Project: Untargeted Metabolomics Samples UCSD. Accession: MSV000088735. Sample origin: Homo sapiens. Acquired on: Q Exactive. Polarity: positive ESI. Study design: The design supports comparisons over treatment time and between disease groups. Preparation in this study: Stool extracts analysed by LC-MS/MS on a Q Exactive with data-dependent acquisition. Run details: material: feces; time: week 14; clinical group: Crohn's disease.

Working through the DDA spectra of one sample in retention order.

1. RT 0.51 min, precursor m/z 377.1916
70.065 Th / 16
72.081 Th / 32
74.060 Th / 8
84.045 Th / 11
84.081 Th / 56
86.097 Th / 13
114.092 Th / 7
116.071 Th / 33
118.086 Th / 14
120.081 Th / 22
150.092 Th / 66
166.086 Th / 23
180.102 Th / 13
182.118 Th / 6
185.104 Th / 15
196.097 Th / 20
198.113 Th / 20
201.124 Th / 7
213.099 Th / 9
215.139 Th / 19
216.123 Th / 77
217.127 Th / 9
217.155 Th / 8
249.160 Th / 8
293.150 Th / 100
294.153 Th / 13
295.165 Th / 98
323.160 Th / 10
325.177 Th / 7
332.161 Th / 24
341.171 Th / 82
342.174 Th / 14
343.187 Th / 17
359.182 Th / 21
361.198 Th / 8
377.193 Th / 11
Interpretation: Ion C16H29N2O8+, likely [M+H]+ of C16H28N2O8; structure open. Confidence 0.96.
Assigned peaks: 377.193 precursor | 359.182 C16H27N2O7+ (loss of H2O) | 341.171 C16H25N2O6+ (loss of 2 H2O) | 323.160 C16H23N2O5+ (loss of 3 H2O) | 295.165 C15H23N2O4+ (loss of CH6O4) | 293.150 C15H21N2O4+ (loss of CH8O4) | 249.160 C14H21N2O2+ | 217.155 C10H21N2O3+ | 216.123 C10H18NO4+ | 215.139 C10H19N2O3+ | 201.124 C9H17N2O3+ | 198.113 C10H16NO3+ | 196.097 C10H14NO3+ | 182.118 C10H16NO2+ | 180.102 C10H14NO2+ | 166.086 C9H12NO2+ | 150.092 C9H12NO+ | 120.081 C8H10N+ | 118.086 C5H12NO2+ | 116.071 C5H10NO2+ | 114.092 C6H12NO+ | 86.097 C5H12N+ | 84.081 C5H10N+ | 84.045 C4H6NO+ | 74.060 C3H8NO+ | 72.081 C4H10N+ | 70.065 C4H8N+

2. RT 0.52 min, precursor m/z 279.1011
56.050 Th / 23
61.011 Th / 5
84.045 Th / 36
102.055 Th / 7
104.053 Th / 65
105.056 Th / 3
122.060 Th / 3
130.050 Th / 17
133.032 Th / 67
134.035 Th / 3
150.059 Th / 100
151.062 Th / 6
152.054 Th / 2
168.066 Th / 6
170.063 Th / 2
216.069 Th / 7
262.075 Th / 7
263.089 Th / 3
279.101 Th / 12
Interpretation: Putatively gamma-Glutamylmethionine (C10H18N2O5S, [M+H]+): CSCCC(NC(=O)CCC(N)C(=O)O)C(=O)O.
Assigned peaks: 279.101 precursor | 262.075 C10H16NO5S+ (loss of NH3) | 216.069 C9H14NO3S+ (loss of CH5NO2) | 170.063 C8H12NOS+ | 168.066 C8H10NO3+ | 150.059 C5H12NO2S+ from *NC(CCSC)C(=O)O | 133.032 C5H9O2S+ from *C(CCSC)C(=O)O | 130.050 C5H8NO3+ from *C(=O)CCC(N)C(=O)O | 122.060 C7H8NO+ | 104.053 C4H10NS+ | 102.055 C4H8NO2+ from *CCC(N)C(=O)O | 84.045 C4H6NO+ | 61.011 C2H5S+ | 56.050 C3H6N+

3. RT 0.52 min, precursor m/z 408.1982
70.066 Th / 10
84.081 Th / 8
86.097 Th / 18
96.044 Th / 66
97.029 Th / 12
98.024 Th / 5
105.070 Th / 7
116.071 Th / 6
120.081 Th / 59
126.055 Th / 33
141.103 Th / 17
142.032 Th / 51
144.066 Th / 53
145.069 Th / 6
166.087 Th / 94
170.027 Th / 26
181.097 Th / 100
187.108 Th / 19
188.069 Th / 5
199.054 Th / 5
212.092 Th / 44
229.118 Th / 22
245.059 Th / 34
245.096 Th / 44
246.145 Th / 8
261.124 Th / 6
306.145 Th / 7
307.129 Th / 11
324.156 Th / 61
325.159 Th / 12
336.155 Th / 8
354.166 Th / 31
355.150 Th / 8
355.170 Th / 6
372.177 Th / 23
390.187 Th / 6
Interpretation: Ion C16H30N3O9+, likely [M+H]+ of C16H29N3O9; structure open. Confidence 0.93.
Assigned peaks: 390.187 C16H28N3O8+ (loss of H2O) | 372.177 C16H26N3O7+ (loss of 2 H2O) | 355.150 C16H23N2O7+ (loss of 2 H2O + NH3) | 354.166 C16H24N3O6+ (loss of 3 H2O) | 336.155 C16H22N3O5+ (loss of H8O4) | 324.156 C15H22N3O5+ (loss of CH8O4) | 307.129 C15H19N2O5+ | 306.145 C15H20N3O4+ | 261.124 C14H17N2O3+ | 246.145 C10H20N3O4+ | 229.118 C10H17N2O4+ | 212.092 C10H14NO4+ | 187.108 C8H15N2O3+ | 181.097 C9H13N2O2+ | 166.087 C9H12NO2+ | 144.066 C6H10NO3+ | 141.103 C7H13N2O+ | 126.055 C6H8NO2+ | 120.081 C8H10N+ | 116.071 C5H10NO2+ | 105.070 C8H9+ | 98.024 C4H4NO2+ | 97.029 C5H5O2+ | 96.044 C5H6NO+ | 86.097 C5H12N+ | 84.081 C5H10N+ | 70.066 C4H8N+

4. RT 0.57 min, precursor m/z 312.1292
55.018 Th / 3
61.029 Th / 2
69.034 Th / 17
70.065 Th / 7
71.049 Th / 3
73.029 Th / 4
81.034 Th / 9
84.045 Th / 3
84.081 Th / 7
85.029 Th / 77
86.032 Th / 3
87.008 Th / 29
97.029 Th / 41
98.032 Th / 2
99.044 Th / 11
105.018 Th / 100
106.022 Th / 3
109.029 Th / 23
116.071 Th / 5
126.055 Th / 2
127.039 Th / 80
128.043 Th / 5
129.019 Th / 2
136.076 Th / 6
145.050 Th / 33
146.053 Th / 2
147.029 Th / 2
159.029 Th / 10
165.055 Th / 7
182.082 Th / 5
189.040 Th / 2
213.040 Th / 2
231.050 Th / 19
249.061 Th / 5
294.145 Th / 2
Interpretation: Ion C11H22NO9+, likely [M+NH4]+ of C11H18O9; structure open. Confidence 0.98.
Possible structures for C11H18O9 [M+NH4]+ (probability): CCOC1OC(COC(=O)CC(=O)O)C(O)C(O)C1O (in silico) (19%) | not listed (81%)
Assigned peaks: 249.061 C9H13O8+ (loss of C2H9NO) | 231.050 C9H11O7+ (loss of C2H11NO2) | 182.082 C9H12NO3+ | 165.055 C9H9O3+ | 159.029 C6H7O5+ | 145.050 C6H9O4+ | 127.039 C6H7O3+ | 109.029 C6H5O2+ | 105.018 C3H5O4+ | 99.044 C5H7O2+ | 97.029 C5H5O2+ | 87.008 C3H3O3+ | 85.029 C4H5O2+ | 81.034 C5H5O+ | 73.029 C3H5O2+ | 69.034 C4H5O+

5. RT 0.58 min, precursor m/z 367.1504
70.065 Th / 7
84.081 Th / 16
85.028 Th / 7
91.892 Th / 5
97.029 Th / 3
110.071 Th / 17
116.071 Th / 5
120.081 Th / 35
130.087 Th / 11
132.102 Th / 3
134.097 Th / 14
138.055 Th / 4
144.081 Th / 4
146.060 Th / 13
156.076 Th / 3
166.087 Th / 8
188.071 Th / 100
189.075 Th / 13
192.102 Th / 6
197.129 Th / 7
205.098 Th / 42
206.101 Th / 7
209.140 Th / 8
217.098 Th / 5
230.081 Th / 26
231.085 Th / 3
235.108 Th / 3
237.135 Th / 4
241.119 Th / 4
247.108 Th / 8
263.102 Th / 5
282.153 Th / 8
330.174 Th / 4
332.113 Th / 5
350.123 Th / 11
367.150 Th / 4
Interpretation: Ion C17H23N2O7+, likely [M+H]+ of C17H22N2O7; structure open. Confidence 0.94.
Assigned peaks: 367.150 precursor | 350.123 C17H20NO7+ (loss of NH3) | 332.113 C17H18NO6+ (loss of H2O + NH3) | 263.102 C13H15N2O4+ | 247.108 C13H15N2O3+ | 230.081 C13H12NO3+ | 217.098 C12H13N2O2+ | 205.098 C11H13N2O2+ | 197.129 C10H17N2O2+ | 192.102 C11H14NO2+ | 188.071 C11H10NO2+ | 166.087 C9H12NO2+ | 146.060 C9H8NO+ | 144.081 C10H10N+ | 134.097 C9H12N+ | 130.087 C6H12NO2+ | 120.081 C8H10N+ | 116.071 C5H10NO2+ | 85.028 C4H5O2+ | 84.081 C5H10N+ | 70.065 C4H8N+

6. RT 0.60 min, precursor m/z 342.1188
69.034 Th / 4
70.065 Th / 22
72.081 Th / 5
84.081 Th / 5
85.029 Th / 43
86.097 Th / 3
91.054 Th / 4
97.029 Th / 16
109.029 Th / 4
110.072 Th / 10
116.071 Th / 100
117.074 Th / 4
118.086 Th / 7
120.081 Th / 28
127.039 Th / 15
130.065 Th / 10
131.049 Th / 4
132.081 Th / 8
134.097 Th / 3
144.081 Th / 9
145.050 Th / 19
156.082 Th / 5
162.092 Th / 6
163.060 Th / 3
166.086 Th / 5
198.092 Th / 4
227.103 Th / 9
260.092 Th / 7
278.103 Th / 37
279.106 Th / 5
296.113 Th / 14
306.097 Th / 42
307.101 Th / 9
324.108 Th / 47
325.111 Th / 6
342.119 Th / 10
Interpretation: Ion C15H20NO8+, likely [M+H]+ of C15H19NO8; structure open. Confidence 0.95.
Possible structures for C15H19NO8 [M+H]+ (probability): O=C(O)C(Cc1ccccc1)NC(=O)C1OC(O)C(O)C(O)C1O (in silico) (15%) | O=C(O)C(Cc1ccccc1)NCC(=O)C(O)C(O)C(O)C(=O)O (5%) | not listed (80%)
Assigned peaks: 342.119 precursor | 324.108 C15H18NO7+ (loss of H2O) | 306.097 C15H16NO6+ (loss of 2 H2O) | 296.113 C14H18NO6+ (loss of CH2O2) | 278.103 C14H16NO5+ (loss of CH2O2 + H2O) | 260.092 C14H14NO4+ (loss of CH6O4) | 166.086 C9H12NO2+ | 162.092 C10H12NO+ | 156.082 C11H10N+ | 145.050 C6H9O4+ | 144.081 C10H10N+ | 132.081 C9H10N+ | 131.049 C9H7O+ | 130.065 C9H8N+ | 127.039 C6H7O3+ | 120.081 C8H10N+ | 118.086 C5H12NO2+ | 116.071 C5H10NO2+ | 109.029 C6H5O2+ | 97.029 C5H5O2+ | 85.029 C4H5O2+ | 84.081 C5H10N+ | 72.081 C4H10N+ | 70.065 C4H8N+

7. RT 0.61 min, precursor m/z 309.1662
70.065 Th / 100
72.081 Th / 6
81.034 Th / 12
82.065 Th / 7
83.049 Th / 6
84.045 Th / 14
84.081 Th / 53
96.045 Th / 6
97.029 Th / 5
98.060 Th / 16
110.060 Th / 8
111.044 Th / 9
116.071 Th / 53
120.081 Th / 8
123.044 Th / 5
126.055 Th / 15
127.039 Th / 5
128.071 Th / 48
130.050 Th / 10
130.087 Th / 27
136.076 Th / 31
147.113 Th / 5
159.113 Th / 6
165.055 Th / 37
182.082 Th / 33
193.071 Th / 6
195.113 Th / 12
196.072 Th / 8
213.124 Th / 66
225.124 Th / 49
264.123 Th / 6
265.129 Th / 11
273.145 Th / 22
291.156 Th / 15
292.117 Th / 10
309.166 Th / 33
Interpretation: Ion C12H25N2O7+, likely [M+H]+ of C12H24N2O7; structure open. Confidence 0.97.
Possible structures for C12H24N2O7 [M+H]+ (probability): fructosyl-lysine, NC(CCCCNCC(=O)C(O)C(O)C(O)CO)C(=O)O (19%) | NC(CCCCNC(C=O)C(O)C(O)C(O)CO)C(=O)O (4%) | Glucoselysine, NC(CCCCNC1C(O)OC(CO)C(O)C1O)C(=O)O (4%) | NCCCCC(NC(C=O)C(O)C(O)C(O)CO)C(=O)O (in silico) (3%) | not listed (70%)
Assigned peaks: 309.166 precursor | 291.156 C12H23N2O6+ (loss of H2O) | 273.145 C12H21N2O5+ (loss of 2 H2O) | 265.129 C11H21O7+ (loss of CH4N2) | 225.124 C11H17N2O3+ (loss of CH8O4) | 213.124 C10H17N2O3+ (loss of C2H8O4) | 195.113 C10H15N2O2+ | 193.071 C7H13O6+ | 182.082 C9H12NO3+ | 165.055 C9H9O3+ | 159.113 C7H15N2O2+ | 147.113 C6H15N2O2+ | 136.076 C8H10NO+ | 130.087 C6H12NO2+ | 130.050 C5H8NO3+ | 128.071 C6H10NO2+ | 127.039 C6H7O3+ | 126.055 C6H8NO2+ | 123.044 C7H7O2+ | 120.081 C8H10N+ | 116.071 C5H10NO2+ | 111.044 C6H7O2+ | 110.060 C6H8NO+ | 98.060 C5H8NO+ | 97.029 C5H5O2+ | 96.045 C5H6NO+ | 84.081 C5H10N+ | 84.045 C4H6NO+ | 83.049 C5H7O+ | 82.065 C5H8N+ | 81.034 C5H5O+ | 72.081 C4H10N+ | 70.065 C4H8N+

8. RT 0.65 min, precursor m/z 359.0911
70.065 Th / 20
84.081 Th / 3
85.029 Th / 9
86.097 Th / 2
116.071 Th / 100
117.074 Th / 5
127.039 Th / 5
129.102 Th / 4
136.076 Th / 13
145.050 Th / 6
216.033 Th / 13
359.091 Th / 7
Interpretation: Ion C14H19N2O7S+, likely [M+H]+ of C14H18N2O7S; structure open. Confidence 0.99.
Possible structures for C14H18N2O7S [M+H]+ (probability): NC(Cc1ccc(OS(=O)(=O)O)cc1)C(=O)N1CCCC1C(=O)O (in silico) (21%) | not listed (79%)
Assigned peaks: 359.091 precursor | 216.033 C8H10NO4S+ | 145.050 C6H9O4+ | 136.076 C8H10NO+ | 129.102 C6H13N2O+ | 127.039 C6H7O3+ | 116.071 C5H10NO2+ | 85.029 C4H5O2+ | 70.065 C4H8N+

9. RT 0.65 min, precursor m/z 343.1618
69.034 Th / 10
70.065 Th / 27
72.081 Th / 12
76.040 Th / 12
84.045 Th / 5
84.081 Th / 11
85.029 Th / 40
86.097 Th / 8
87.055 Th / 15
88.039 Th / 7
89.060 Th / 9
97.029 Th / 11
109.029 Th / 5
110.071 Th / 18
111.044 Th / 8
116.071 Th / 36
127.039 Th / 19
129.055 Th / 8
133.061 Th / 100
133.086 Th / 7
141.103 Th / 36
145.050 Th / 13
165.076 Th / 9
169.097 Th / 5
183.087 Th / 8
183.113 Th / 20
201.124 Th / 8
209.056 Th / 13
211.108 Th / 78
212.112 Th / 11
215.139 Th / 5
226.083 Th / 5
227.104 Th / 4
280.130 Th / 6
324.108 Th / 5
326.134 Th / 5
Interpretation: Ion C14H23N4O6+, likely [M+H]+ of C14H22N4O6; structure open. Confidence 0.77.
Assigned peaks: 326.134 C14H20N3O6+ (loss of NH3) | 280.130 C13H18N3O4+ (loss of CH5NO2) | 227.104 C10H15N2O4+ | 226.083 C9H12N3O4+ | 215.139 C10H19N2O3+ | 211.108 C10H15N2O3+ | 209.056 C9H9N2O4+ | 201.124 C9H17N2O3+ | 183.113 C9H15N2O2+ | 183.087 C6H15O6+ | 169.097 C8H13N2O2+ | 165.076 C6H13O5+ | 145.050 C6H9O4+ | 141.103 C7H13N2O+ | 133.086 C6H13O3+ | 133.061 C4H9N2O3+ | 129.055 C6H9O3+ | 127.039 C6H7O3+ | 116.071 C5H10NO2+ | 111.044 C6H7O2+ | 110.071 C5H8N3+ | 109.029 C6H5O2+ | 97.029 C5H5O2+ | 89.060 C4H9O2+ | 88.039 C3H6NO2+ | 87.055 C3H7N2O+ | 86.097 C5H12N+ | 85.029 C4H5O2+ | 84.081 C5H10N+ | 84.045 C4H6NO+ | 76.040 C2H6NO2+ | 72.081 C4H10N+ | 70.065 C4H8N+ | 69.034 C4H5O+

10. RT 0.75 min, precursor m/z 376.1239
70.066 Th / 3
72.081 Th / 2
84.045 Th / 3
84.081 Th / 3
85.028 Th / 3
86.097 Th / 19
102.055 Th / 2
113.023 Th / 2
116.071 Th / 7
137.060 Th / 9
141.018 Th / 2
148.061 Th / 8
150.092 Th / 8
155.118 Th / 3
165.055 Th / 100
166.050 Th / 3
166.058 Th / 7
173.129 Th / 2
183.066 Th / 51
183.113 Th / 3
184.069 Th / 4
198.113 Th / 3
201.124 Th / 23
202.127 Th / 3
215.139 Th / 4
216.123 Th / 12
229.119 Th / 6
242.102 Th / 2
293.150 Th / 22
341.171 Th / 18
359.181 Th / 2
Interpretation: Ion C15H22NO10+, likely [M+NH4]+ of C15H18O10; structure open. Class: Organooxygen compounds. Confidence 0.96.
Assigned peaks: 216.123 C10H18NO4+ | 183.066 C9H11O4+ | 165.055 C9H9O3+ | 150.092 C9H12NO+ | 137.060 C8H9O2+

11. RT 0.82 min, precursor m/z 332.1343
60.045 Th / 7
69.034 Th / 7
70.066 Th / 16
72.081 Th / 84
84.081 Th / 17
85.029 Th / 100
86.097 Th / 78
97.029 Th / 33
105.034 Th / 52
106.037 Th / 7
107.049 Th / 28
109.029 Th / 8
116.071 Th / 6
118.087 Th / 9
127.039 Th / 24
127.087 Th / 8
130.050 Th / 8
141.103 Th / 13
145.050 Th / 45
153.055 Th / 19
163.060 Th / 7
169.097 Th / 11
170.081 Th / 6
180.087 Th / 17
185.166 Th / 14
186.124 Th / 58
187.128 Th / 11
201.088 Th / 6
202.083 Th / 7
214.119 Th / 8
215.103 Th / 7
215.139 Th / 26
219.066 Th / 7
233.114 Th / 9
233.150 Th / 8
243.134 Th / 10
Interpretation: The ion is C14H22NO8+. Confidence 0.99.
Assigned peaks: 219.066 C12H11O4+ | 180.087 C6H14NO5+ | 170.081 C8H12NO3+ | 163.060 C6H11O5+ | 153.055 C8H9O3+ | 145.050 C6H9O4+ | 127.039 C6H7O3+ | 109.029 C6H5O2+ | 107.049 C7H7O+ | 105.034 C7H5O+ | 97.029 C5H5O2+ | 85.029 C4H5O2+ | 69.034 C4H5O+

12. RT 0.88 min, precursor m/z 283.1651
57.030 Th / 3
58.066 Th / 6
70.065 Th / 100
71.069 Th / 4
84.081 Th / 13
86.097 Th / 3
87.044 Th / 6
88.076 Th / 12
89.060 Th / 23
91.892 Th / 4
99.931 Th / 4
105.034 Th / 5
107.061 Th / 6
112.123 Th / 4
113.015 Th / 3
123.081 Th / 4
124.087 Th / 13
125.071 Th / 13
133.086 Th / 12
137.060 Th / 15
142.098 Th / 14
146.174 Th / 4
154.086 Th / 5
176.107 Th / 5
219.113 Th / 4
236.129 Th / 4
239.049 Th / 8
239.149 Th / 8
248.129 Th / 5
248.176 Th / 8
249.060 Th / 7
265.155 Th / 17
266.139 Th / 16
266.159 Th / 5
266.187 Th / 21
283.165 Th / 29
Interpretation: Ion C14H23N2O4+, likely [M+H]+ of C14H22N2O4; structure open. Confidence 0.76.
Possible structures for C14H22N2O4 [M+H]+ (probability): COc1cc(CCC(=O)NCC(O)CCN)ccc1O (in silico) (17%) | not listed (83%)
Assigned peaks: 283.165 precursor | 266.139 C14H20NO4+ (loss of NH3) | 265.155 C14H21N2O3+ (loss of H2O) | 248.129 C14H18NO3+ (loss of H2O + NH3) | 236.129 C13H18NO3+ (loss of CH5NO) | 176.107 C11H14NO+ | 154.086 C8H12NO2+ | 137.060 C8H9O2+ | 125.071 C6H9N2O+ | 123.081 C8H11O+ | 107.061 C6H7N2+ | 105.034 C7H5O+ | 88.076 C4H10NO+ | 87.044 C4H7O2+ | 84.081 C5H10N+ | 70.065 C4H8N+ | 58.066 C3H8N+

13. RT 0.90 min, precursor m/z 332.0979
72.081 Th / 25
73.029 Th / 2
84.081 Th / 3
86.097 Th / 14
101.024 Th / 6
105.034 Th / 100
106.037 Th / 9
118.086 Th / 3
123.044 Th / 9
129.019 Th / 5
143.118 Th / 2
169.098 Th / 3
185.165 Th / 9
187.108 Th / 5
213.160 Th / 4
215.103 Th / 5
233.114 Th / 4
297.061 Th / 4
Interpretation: The ion is C13H18NO9+. Confidence 0.99.
Assigned peaks: 297.061 C13H13O8+ (loss of H2O + NH3) | 129.019 C5H5O4+ | 123.044 C7H7O2+ | 105.034 C7H5O+ | 101.024 C4H5O3+

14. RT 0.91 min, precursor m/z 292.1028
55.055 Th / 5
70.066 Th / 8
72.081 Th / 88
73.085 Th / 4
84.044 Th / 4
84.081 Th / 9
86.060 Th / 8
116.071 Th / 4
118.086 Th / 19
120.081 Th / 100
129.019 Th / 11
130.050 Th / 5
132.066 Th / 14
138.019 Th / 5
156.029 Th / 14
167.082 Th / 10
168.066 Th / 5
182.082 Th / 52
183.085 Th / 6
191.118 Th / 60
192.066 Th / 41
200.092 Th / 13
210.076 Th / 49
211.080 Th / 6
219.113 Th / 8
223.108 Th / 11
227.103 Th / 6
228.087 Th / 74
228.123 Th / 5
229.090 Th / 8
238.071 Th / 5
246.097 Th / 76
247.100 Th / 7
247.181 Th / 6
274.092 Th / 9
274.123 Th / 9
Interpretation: The ion is C11H18NO8+. Confidence 1.00.
Assigned peaks: 274.092 C11H16NO7+ (loss of H2O) | 246.097 C10H16NO6+ (loss of CH2O2) | 238.071 C11H12NO5+ (loss of 3 H2O) | 228.087 C10H14NO5+ (loss of CH2O2 + H2O) | 210.076 C10H12NO4+ (loss of CH6O4) | 200.092 C9H14NO4+ (loss of C2H4O4) | 192.066 C10H10NO3+ | 182.082 C9H12NO3+ | 168.066 C8H10NO3+ | 156.029 C6H6NO4+ | 138.019 C6H4NO3+ | 132.066 C5H10NO3+ | 130.050 C5H8NO3+ | 129.019 C5H5O4+ | 120.081 C8H10N+ | 118.086 C5H12NO2+ | 116.071 C5H10NO2+ | 86.060 C4H8NO+ | 84.081 C5H10N+ | 72.081 C4H10N+ | 70.066 C4H8N+ | 55.055 C4H7+

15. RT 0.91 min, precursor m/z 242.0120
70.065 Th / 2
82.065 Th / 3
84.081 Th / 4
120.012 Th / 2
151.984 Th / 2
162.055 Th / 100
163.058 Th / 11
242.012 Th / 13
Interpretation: Ion C9H8NO5S+, likely [M+H]+ of C9H7NO5S; structure open. Confidence 0.96.
Possible structures for C9H7NO5S [M+H]+ (probability): (8-hydroxyquinolin-5-yl) hydrogen sulfate, O=S(=O)(O)Oc1ccc(O)c2ncccc12 (18%) | not listed (82%)
Assigned peaks: 242.012 precursor | 162.055 C9H8NO2+ (loss of SO3)

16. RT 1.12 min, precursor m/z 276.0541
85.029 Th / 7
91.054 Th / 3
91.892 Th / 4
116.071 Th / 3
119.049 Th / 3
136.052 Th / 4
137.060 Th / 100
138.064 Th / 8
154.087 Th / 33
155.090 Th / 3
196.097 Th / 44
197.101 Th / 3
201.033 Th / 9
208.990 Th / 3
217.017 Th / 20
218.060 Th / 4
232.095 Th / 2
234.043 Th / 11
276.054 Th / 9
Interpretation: Ion C10H14NO6S+, likely [M+H]+ of C10H13NO6S; structure open. Class: Organic sulfuric acids and derivatives. Confidence 0.97.
Possible structures for C10H13NO6S [M+H]+ (probability): CC(=O)NCCc1ccc(O)c(OS(=O)(=O)O)c1 (in silico) (13%) | CC(=O)NCCc1ccc(OS(=O)(=O)O)c(O)c1 (in silico) (11%) | not listed (76%)
Assigned peaks: 276.054 precursor | 234.043 C8H12NO5S+ (loss of C2H2O) | 217.017 C8H9O5S+ (loss of C2H5NO) | 196.097 C10H14NO3+ (loss of SO3) | 154.087 C8H12NO2+ | 137.060 C8H9O2+ | 85.029 C4H5O2+

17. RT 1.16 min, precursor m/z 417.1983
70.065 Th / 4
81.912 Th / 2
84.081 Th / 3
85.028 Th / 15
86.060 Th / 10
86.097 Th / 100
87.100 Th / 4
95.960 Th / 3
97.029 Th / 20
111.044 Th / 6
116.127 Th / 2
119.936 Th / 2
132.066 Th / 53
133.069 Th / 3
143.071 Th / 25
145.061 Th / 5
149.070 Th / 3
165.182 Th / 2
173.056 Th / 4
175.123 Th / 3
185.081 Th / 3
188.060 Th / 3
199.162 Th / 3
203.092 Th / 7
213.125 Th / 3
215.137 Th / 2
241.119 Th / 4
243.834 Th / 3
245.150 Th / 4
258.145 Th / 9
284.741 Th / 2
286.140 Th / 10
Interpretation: Ion C17H29N4O8+, likely [M+H]+ of C17H28N4O8; structure open. Confidence 0.95.
Possible structures for C17H28N4O8 [M+H]+ (probability): CCC(C)C(NC(=O)C(CC(=O)O)NC(=O)CN)C(=O)N1CC(O)CC1C(=O)O (in silico) (15%) | CC(C)CC(NC(=O)C(CC(=O)O)NC(=O)CN)C(=O)N1CC(O)CC1C(=O)O (in silico) (4%) | not listed (81%)
Assigned peaks: 286.140 C12H20N3O5+ | 258.145 C11H20N3O4+ | 203.092 C9H15O5+ | 173.056 C6H9N2O4+ | 145.061 C5H9N2O3+ | 143.071 C7H11O3+ | 132.066 C5H10NO3+ | 111.044 C6H7O2+ | 97.029 C5H5O2+ | 86.097 C5H12N+ | 86.060 C4H8NO+ | 85.028 C4H5O2+ | 70.065 C4H8N+

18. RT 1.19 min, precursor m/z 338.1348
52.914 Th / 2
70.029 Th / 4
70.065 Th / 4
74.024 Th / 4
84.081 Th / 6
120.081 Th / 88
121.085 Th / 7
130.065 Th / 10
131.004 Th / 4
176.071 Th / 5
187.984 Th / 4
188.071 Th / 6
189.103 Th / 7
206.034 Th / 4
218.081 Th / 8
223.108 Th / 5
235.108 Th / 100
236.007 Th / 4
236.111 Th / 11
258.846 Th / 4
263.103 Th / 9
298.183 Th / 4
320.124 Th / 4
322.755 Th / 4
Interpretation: Ion C15H20N3O6+, likely [M+H]+ of C15H19N3O6; structure open. Confidence 0.98.
Possible structures for C15H19N3O6 [M+H]+ (probability): Asp-Phe-Gly, NC(CC(=O)O)C(=O)NC(Cc1ccccc1)C(=O)NCC(=O)O (47%) | NC(CC(=O)NC(Cc1ccccc1)C(=O)NCC(=O)O)C(=O)O (in silico) (3%) | not listed (50%)
Assigned peaks: 320.124 C15H18N3O5+ (loss of H2O) | 263.103 C13H15N2O4+ (loss of C2H5NO2) | 235.108 C12H15N2O3+ | 223.108 C11H15N2O3+ | 218.081 C12H12NO3+ | 189.103 C11H13N2O+ | 188.071 C11H10NO2+ | 176.071 C10H10NO2+ | 130.065 C9H8N+ | 120.081 C8H10N+ | 84.081 C5H10N+ | 74.024 C2H4NO2+
